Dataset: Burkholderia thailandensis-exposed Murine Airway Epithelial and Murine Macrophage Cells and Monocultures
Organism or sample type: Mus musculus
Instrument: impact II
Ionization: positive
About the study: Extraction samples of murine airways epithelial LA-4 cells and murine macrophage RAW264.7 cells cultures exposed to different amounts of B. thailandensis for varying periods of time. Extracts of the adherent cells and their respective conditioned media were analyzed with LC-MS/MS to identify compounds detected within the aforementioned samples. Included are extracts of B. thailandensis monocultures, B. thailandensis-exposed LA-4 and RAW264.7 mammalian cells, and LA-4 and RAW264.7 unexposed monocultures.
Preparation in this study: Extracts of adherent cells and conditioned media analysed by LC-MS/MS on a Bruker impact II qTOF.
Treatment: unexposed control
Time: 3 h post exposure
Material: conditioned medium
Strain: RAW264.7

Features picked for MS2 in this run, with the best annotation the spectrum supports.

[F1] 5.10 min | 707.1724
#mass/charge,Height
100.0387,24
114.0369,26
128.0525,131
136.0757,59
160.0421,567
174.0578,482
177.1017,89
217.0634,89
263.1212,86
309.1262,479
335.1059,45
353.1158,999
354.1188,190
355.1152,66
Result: Level 4: C24H40N2O18PS+.
Assigned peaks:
  128.0525 C6H10NS+
  136.0757 C8H10NO+
  160.0421 C6H10NO2S+
  174.0578 C7H12NO2S+
  177.1017 C10H13N2O+
  263.1212 C14H19N2OS+

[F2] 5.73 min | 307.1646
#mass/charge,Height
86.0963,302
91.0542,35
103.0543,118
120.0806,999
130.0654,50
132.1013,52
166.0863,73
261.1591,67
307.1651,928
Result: Likely formula C16H22N2O4 ([M+H]+, ion C16H23N2O4+).
Assigned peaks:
  86.0963 C5H12N+
  103.0543 C8H7+
  120.0806 C8H10N+ (C8H13NO4 lost)
  130.0654 C9H8N+ (C7H15NO4 lost)
  132.1013 C6H14NO2+ (C10H9NO2 lost)
  166.0863 C9H12NO2+ (C7H11NO2 lost)
  261.1591 C15H21N2O2+ (CH2O2 lost)
  307.1651 C16H23N2O4+ (precursor)

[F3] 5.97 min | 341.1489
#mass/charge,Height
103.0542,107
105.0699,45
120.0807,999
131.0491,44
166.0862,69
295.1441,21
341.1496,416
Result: Best ion formula, uncertain: C19H21N2O4+. Class: Carboxylic acids and derivatives.
Assigned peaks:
  103.0542 C8H7+
  105.0699 C8H9+
  120.0807 C8H10N+
  131.0491 C9H7O+
  166.0862 C9H12NO2+ (C10H9NO2 lost)
  341.1496 C19H21N2O4+ (precursor)

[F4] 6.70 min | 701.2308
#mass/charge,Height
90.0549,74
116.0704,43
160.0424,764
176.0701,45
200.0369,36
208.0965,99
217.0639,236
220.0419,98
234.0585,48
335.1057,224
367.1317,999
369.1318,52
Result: Formula only (level 4): ion C23H45N2O20S+; adduct uncertain.
Assigned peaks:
  90.0549 C3H8NO2+
  116.0704 C5H10NO2+
  160.0424 C6H10NO2S+
  176.0701 C10H10NO2+
  208.0965 C11H14NO3+
  220.0419 C11H10NO2S+
  234.0585 C12H12NO2S+
  335.1057 C16H19N2O4S+
  367.1317 C17H23N2O5S+

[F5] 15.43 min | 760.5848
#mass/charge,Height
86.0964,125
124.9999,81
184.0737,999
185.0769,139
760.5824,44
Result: [M+H]+ of PC 34:1, C42H82NO8P (rule-based lipid annotation).
Assigned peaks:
  86.0964 C5H12N+
  124.9999 C2H6O4P+
  184.0737 C5H15NO4P+
  760.5824 C42H83NO8P+ (precursor)

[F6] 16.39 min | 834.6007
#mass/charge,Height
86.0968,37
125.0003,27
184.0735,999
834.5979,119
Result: Likely formula C48H84NO8P ([M+H]+, ion C48H85NO8P+).
Assigned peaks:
  184.0735 C5H15NO4P+
  834.5979 C48H85NO8P+ (precursor)

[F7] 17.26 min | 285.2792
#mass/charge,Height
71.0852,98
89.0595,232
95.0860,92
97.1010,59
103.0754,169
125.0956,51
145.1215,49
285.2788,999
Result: Likely formula C18H36O2 ([M+H]+, ion C18H37O2+).
Candidates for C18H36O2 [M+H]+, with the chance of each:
  stearic acid, CCCCCCCCCCCCCCCCCC(=O)O 0.30
  ethyl hexadecanoate, CCCCCCCCCCCCCCCC(=O)OCC 0.08
  Butyl myristate, CCCCCCCCCCCCCC(=O)OCCCC 0.03
  other 0.59
Assigned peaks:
  71.0852 C5H11+
  95.0860 C7H11+ (C11H26O2 lost)
  97.1010 C7H13+ (C11H24O2 lost)
  103.0754 C5H11O2+ (C13H26 lost)
  125.0956 C8H13O+ (C10H24O lost)
  145.1215 C8H17O2+ (C10H20 lost)
  285.2788 C18H37O2+ (precursor)

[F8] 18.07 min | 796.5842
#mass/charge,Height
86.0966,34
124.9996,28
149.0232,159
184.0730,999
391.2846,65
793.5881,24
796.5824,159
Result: Composition C45H83NO8P+; not identified further.
Assigned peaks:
  149.0232 C8H5O3+
  184.0730 C5H15NO4P+
  391.2846 C24H39O4+
  796.5824 C45H83NO8P+ (precursor)

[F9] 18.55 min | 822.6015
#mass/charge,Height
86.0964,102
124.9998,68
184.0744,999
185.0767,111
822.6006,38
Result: The ion is best explained as C47H85NO8P+.
Assigned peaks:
  86.0964 C5H12N+
  124.9998 C2H6O4P+
  822.6006 C47H85NO8P+ (precursor)

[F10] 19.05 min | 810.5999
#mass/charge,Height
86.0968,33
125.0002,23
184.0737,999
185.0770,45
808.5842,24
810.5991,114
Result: Fragments are those of a phosphatidylcholine. Mass fits PC 38:4, C46H84NO8P, as [M+H]+. Only the total of carbons and double bonds is known.
Assigned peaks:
  184.0737 C5H15NO4P+
  810.5991 C46H85NO8P+ (precursor)

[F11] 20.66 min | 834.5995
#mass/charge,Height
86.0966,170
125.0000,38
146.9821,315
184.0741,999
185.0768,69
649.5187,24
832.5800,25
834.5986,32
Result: [M+H]+ of PC 40:6, C48H84NO8P.
Assigned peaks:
  86.0966 C5H12N+
  184.0741 C5H15NO4P+
  834.5986 C48H85NO8P+ (precursor)
